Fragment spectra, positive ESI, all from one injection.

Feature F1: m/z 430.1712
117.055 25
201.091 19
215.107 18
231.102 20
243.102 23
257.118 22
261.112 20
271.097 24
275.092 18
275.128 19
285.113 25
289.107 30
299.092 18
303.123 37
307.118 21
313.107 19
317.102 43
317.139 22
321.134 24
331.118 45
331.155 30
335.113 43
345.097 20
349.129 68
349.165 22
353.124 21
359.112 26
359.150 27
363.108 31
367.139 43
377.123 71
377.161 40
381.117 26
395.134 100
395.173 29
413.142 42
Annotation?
Ion C19H28NO10+, likely [M+NH4]+ of C19H24O10; structure open. Estimated probability 0.96. RT 262 s.
Peak assignments: m/z 117.055 C5H9O3+; m/z 201.091 C13H13O2+; m/z 215.107 C14H15O2+; m/z 231.102 C14H15O3+; m/z 257.118 C16H17O3+; m/z 261.112 C15H17O4+; m/z 271.097 C16H15O4+; m/z 275.128 C16H19O4+; m/z 285.113 C17H17O4+; m/z 289.107 C16H17O5+; m/z 299.092 C17H15O5+; m/z 303.123 C17H19O5+; m/z 307.118 C16H19O6+; m/z 313.107 C18H17O5+; m/z 317.102 C17H17O6+; m/z 317.139 C18H21O5+; m/z 321.134 C17H21O6+; m/z 331.118 C18H19O6+ (CH9NO4 lost); m/z 335.113 C17H19O7+ (C2H9NO3 lost); m/z 345.097 C18H17O7+ (CH11NO3 lost); m/z 349.129 C18H21O7+ (CH7NO3 lost); m/z 353.124 C17H21O8+ (C2H7NO2 lost); m/z 359.112 C19H19O7+ (H9NO3 lost); m/z 363.108 C18H19O8+ (CH9NO2 lost); m/z 367.139 C18H23O8+ (CH5NO2 lost); m/z 377.123 C19H21O8+ (2 H2O + NH3 lost); m/z 395.134 C19H23O9+ (H2O + NH3 lost)

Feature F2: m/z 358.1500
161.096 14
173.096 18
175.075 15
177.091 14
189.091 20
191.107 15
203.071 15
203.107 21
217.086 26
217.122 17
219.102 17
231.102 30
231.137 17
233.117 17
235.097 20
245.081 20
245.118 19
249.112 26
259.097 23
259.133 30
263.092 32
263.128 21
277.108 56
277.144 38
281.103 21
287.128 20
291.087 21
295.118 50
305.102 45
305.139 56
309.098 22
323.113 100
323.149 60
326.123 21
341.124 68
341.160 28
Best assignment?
Composition C16H24NO8+; not identified further. Estimated probability 1.00. RT 262 s.
Peak assignments: m/z 161.096 C11H13O+; m/z 173.096 C12H13O+; m/z 175.075 C11H11O2+; m/z 177.091 C11H13O2+; m/z 189.091 C12H13O2+; m/z 191.107 C12H15O2+; m/z 203.107 C13H15O2+; m/z 217.086 C13H13O3+; m/z 217.122 C14H17O2+; m/z 219.102 C13H15O3+; m/z 231.102 C14H15O3+; m/z 231.137 C15H19O2+; m/z 233.117 C14H17O3+; m/z 235.097 C13H15O4+; m/z 245.081 C14H13O4+; m/z 245.118 C15H17O3+; m/z 249.112 C14H17O4+; m/z 259.097 C15H15O4+ (CH9NO4 lost); m/z 263.092 C14H15O5+ (C2H9NO3 lost); m/z 263.128 C15H19O4+ (CH5NO4 lost); m/z 277.108 C15H17O5+ (CH7NO3 lost); m/z 281.103 C14H17O6+ (C2H7NO2 lost); m/z 291.087 C15H15O6+ (CH9NO2 lost); m/z 295.118 C15H19O6+ (CH5NO2 lost); m/z 305.102 C16H17O6+ (2 H2O + NH3 lost); m/z 309.098 C15H17O7+ (CH7NO lost); m/z 323.113 C16H19O7+ (H2O + NH3 lost); m/z 326.123 C15H20NO7+ (CH4O lost); m/z 341.124 C16H21O8+ (NH3 lost)

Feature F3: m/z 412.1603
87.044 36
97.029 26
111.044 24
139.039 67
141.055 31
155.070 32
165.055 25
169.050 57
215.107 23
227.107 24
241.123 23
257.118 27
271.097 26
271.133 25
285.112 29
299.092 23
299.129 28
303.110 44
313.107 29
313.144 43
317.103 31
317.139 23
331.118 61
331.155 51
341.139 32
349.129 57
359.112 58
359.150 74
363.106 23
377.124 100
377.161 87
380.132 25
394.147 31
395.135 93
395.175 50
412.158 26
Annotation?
Composition C19H26NO9+; not identified further. Estimated probability 0.97. RT 262 s.
Peak assignments: m/z 87.044 C4H7O2+; m/z 97.029 C5H5O2+; m/z 111.044 C6H7O2+; m/z 139.039 C7H7O3+; m/z 141.055 C7H9O3+; m/z 155.070 C8H11O3+; m/z 165.055 C9H9O3+; m/z 169.050 C8H9O4+; m/z 215.107 C14H15O2+; m/z 227.107 C15H15O2+; m/z 241.123 C16H17O2+; m/z 257.118 C16H17O3+; m/z 271.097 C16H15O4+; m/z 271.133 C17H19O3+; m/z 285.112 C17H17O4+; m/z 299.092 C17H15O5+; m/z 299.129 C18H19O4+; m/z 303.110 C16H17NO5+•; m/z 313.107 C18H17O5+ (CH9NO4 lost); m/z 317.103 C17H17O6+ (C2H9NO3 lost); m/z 317.139 C18H21O5+ (CH5NO4 lost); m/z 331.118 C18H19O6+ (CH7NO3 lost); m/z 349.129 C18H21O7+ (CH5NO2 lost); m/z 359.112 C19H19O7+ (2 H2O + NH3 lost); m/z 377.124 C19H21O8+ (H2O + NH3 lost); m/z 412.158 precursor

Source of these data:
Source given for the study: environmental samples
Instrument: Q Exactive
Study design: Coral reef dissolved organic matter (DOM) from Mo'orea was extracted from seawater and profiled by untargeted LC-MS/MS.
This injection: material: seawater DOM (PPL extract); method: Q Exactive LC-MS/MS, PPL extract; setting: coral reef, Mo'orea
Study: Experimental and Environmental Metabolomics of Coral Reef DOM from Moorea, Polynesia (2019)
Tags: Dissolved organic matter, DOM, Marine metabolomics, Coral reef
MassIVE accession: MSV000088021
